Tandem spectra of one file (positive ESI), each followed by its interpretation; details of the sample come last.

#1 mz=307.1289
STRONG, >10%: m/z 307.129 [C15H19N2O5+ (precursor)] 289.118 [C15H17N2O4+]
WEAK, <10%: m/z 289.154 289.083 271.108 [C15H15N2O3+] 263.139 [C14H19N2O3+] 263.102 [C13H15N2O4+] 261.124 [C14H17N2O3+] 245.128 [C14H17N2O2+] 245.092 [C13H13N2O3+] 243.113 [C14H15N2O2+] 221.080 [C12H13O4+] 203.083 122.072
Call: Composition C15H19N2O5+; not identified further. (p = 1.00). RT = 2.4 min

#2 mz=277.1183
STRONG, >10%: m/z 277.119 [C14H17N2O4+ (precursor)] 259.109 [C14H15N2O3+] 259.072 231.113 [C13H15N2O2+]
WEAK, <10%: m/z 259.144 245.091 235.059 233.129 [C13H17N2O2+] 231.076 [C12H11N2O3+] 227.128 217.072 215.119 [C13H15N2O+] 152.071 [C8H10NO2+] 85.065 [C5H9O+]
Call: Composition C14H17N2O4+; not identified further. (p = 1.00). RT = 2.4 min

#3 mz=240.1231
STRONG, >10%: m/z 240.123 [C12H18NO4+ (precursor)] 222.112 [C12H16NO3+] 194.118 [C11H16NO2+] 176.107 [C11H14NO+] 154.086 [C8H12NO2+] 126.092 [C7H12NO+] 81.034 [C5H5O+]
WEAK, <10%: m/z 222.076 194.081 [C10H12NO3+] 164.107 [C10H14NO+] 152.107 [C9H14NO+] 136.076 [C8H10NO+] 124.076 [C7H10NO+]
Call: Ion C12H18NO4+, likely [M+H]+ of C12H17NO4; structure open. (p = 0.89). RT = 2.3 min

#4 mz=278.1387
STRONG, >10%: m/z 278.139 [C15H20NO4+ (precursor)] 260.129 [C15H18NO3+]
WEAK, <10%: m/z 243.050 242.117 [C15H16NO2+] 232.134 [C14H18NO2+] 229.034 218.117 [C13H16NO2+] 215.107 [C14H15O2+] 214.123 [C14H16NO+] 193.013 158.081 [C7H12NO3+] 150.055 [C8H8NO2+] 93.070 [C7H9+] 81.070 [C6H9+]
Call: Ion C15H20NO4+, likely [M+H]+ of C15H19NO4; structure open. (p = 0.83). RT = 2.4 min.
Ranked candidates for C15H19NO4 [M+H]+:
- Pinthunamide, CC(=CC(=O)CC12C(=O)OC3(C)CCC1CC32)C(N)=O (0.06)
- Hirsutuminoid C, CC1(C(=O)O)CC2CC3C(=O)C(N)=C(C=O)C3(C)C2C1 (0.06)
- other (0.88)

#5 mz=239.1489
STRONG, >10%: m/z 174.840 133.086 89.060 [C4H9O2+]
WEAK, <10%: m/z 239.150 [C10H23O6+ (precursor)] 177.112 [C8H17O4+]
Call: Composition C10H23O6+; not identified further. Likely class: Organooxygen compounds. Possibly formed in the source. (p = 1.00). RT = 2.5 min

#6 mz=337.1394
STRONG, >10%: m/z 337.139 [C16H21N2O6+ (precursor)] 319.129 [C16H19N2O5+] 301.118 [C16H17N2O4+]
WEAK, <10%: m/z 320.114 [C16H18NO6+] 319.092 291.133 [C15H19N2O4+] 275.139 [C15H19N2O3+] 273.123 [C15H17N2O3+] 217.099 164.070 [C9H10NO2+] 138.055 [C7H8NO2+] 123.044 [C7H7O2+] 110.060 [C6H8NO+] 109.102 [C8H13+]
Call: Ion C16H21N2O6+, likely [M+H]+ of C16H20N2O6; structure open. (p = 0.73). RT = 2.3 min

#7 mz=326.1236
STRONG, >10%: m/z 326.125 [C15H20NO7+ (precursor)] 309.106 308.112 [C15H18NO6+] 290.102 [C15H16NO5+] 263.090 [C14H15O5+] 262.107 [C14H16NO4+] 259.060 [C14H11O5+] 248.091 [C13H14NO4+] 244.097 [C14H14NO3+] 231.067 216.102 [C13H14NO2+] 170.057 [C8H10O4+•] 156.066 [C7H10NO3+] 138.055 [C7H8NO2+]
Call: Ion C15H20NO7+, likely [M+H]+ of C15H19NO7; structure open. (p = 0.92). RT = 2.2 min

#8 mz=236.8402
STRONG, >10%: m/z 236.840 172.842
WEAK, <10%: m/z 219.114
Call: No annotation. RT = 2.5 min

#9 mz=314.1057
STRONG, >10%: m/z 314.107 [C14H20NO5S+ (precursor)] 268.101 [C13H18NO3S+] 250.108 222.076 [C11H12NO4+] 204.102 [C12H14NO2+] 176.071 [C10H10NO2+] 158.096 [C11H12N+] 149.027 [C5H9O3S+] 130.065 [C9H8N+] 124.040 [C6H6NO2+]
WEAK, <10%: m/z 296.139 178.086 [C10H12NO2+] 147.022 103.039 [C4H7O3+]
Call: Ion C14H20NO5S+, likely [M+H]+ of C14H19NO5S; structure open. (p = 0.81). RT = 2.2 min

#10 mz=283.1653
STRONG, >10%: m/z 283.168 [C14H23N2O4+ (precursor)] 223.133 [C13H19O3+] 205.122 [C13H17O2+] 205.061 192.048 167.070 [C9H11O3+] 163.112 [C11H15O+] 125.060 [C7H9O2+]
WEAK, <10%: m/z 265.118 265.081 181.122 [C11H17O2+] 180.089 145.101 87.045 [C4H7O2+]
Call: Best formula C14H22N2O4 as [M+H]+; not identified further. RT = 2.3 min

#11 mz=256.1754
STRONG, >10%: m/z 239.149 [C10H23O6+] 177.112 [C8H17O4+ from *CCOCCOCCOCCO] 133.086 89.060 [C4H9O2+ from *CCOCCO]
WEAK, <10%: m/z 195.123 [C8H19O5+ from *OCCOCCOCCOCCO] 151.096 [C6H15O4+ from *OCCOCCOCCO]
Call: pentaethylene glycol, OCCOCCOCCOCCOCCO; C10H22O6, [M+NH4]+. No standard was run. Likely class: Organooxygen compounds. (p = 0.91). RT = 2.4 min.
Ranked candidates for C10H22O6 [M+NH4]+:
- pentaethylene glycol, OCCOCCOCCOCCOCCO (0.91)
- other (0.09)

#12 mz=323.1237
STRONG, >10%: m/z 323.123 [C15H19N2O6+ (precursor)] 305.150 305.113 [C15H17N2O5+] 291.098 [C14H15N2O5+] 277.119 [C14H17N2O4+] 273.087 [C14H13N2O4+] 259.107 [C14H15N2O3+] 168.066 [C8H10NO3+] 138.055 [C7H8NO2+]
WEAK, <10%: m/z 291.133 287.102 [C15H15N2O4+] 156.066 [C7H10NO3+] 154.050 [C7H8NO3+] 108.045 [C6H6NO+]
Call: Composition C15H19N2O6+; not identified further. (p = 0.99). RT = 2.3 min

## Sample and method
Source given for the study: Bacillariophyta
MS platform: Q Exactive
Preparation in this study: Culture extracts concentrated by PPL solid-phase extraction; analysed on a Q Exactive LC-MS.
Extract: PPL solid-phase extraction
Dataset: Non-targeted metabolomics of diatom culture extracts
